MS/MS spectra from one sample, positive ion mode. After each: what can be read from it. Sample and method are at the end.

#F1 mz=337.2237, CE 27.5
69.0707,"53" C5H9+;
72.0816,"50" C4H10N+;
114.0917,"272" C6H12NO+;
178.1340,"98" C10H16N3+;
197.1399,"82" C9H17N4O+;
209.1395,"46" C10H17N4O+;
223.1553,"440" C11H19N4O+;
291.2178,"544" C16H27N4O+;
319.2125,"74" C17H27N4O2+;
337.2233,"999" C17H29N4O3+ precursor
Call: Ion C17H29N4O3+, likely [M+H]+ of C17H28N4O3; structure open.

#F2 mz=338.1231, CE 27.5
85.0290,"64" C4H5O2+;
105.0704,"999" C8H9+;
122.0967,"254" C8H12N+;
130.0500,"30";
188.1072,"28";
206.1178,"161" C12H16NO2+;
234.1126,"860" C13H16NO3+;
252.1229,"102" C13H18NO4+;
338.1231,"50" C16H20NO7+ precursor
Call: Ion C16H20NO7+, likely [M+H]+ of C16H19NO7; structure open. Likely class: Carboxylic acids and derivatives.

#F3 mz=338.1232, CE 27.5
85.0291,"66" C4H5O2+;
105.0704,"999" C8H9+;
122.0966,"234" C8H12N+;
130.0497,"30";
188.1073,"22";
206.1176,"150" C12H16NO2+;
234.1125,"850" C13H16NO3+;
252.1227,"97" C13H18NO4+;
338.1236,"56" C16H20NO7+ precursor
Call: Ion C16H20NO7+, likely [M+H]+ of C16H19NO7; structure open. Likely class: Carboxylic acids and derivatives.

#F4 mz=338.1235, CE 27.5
85.0291,"60" C4H5O2+;
105.0705,"999" C8H9+;
122.0968,"252" C8H12N+;
130.0501,"38";
188.1077,"23";
206.1177,"148" C12H16NO2+;
234.1127,"815" C13H16NO3+;
252.1231,"98" C13H18NO4+;
338.1235,"52" C16H20NO7+ precursor
Call: Ion C16H20NO7+, likely [M+H]+ of C16H19NO7; structure open. Likely class: Carboxylic acids and derivatives.

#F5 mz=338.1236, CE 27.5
85.0291,"65" C4H5O2+;
105.0704,"999" C8H9+;
122.0967,"223" C8H12N+;
130.0502,"21";
188.1074,"23";
206.1176,"147" C12H16NO2+;
234.1125,"817" C13H16NO3+;
252.1227,"95" C13H18NO4+;
320.1145,"24";
338.1236,"59" C16H20NO7+ precursor
Call: Ion C16H20NO7+, likely [M+H]+ of C16H19NO7; structure open. Likely class: Carboxylic acids and derivatives.

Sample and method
Species named by the depositors: Selaginella moellendorffii
Instrument: Q Exactive
Project: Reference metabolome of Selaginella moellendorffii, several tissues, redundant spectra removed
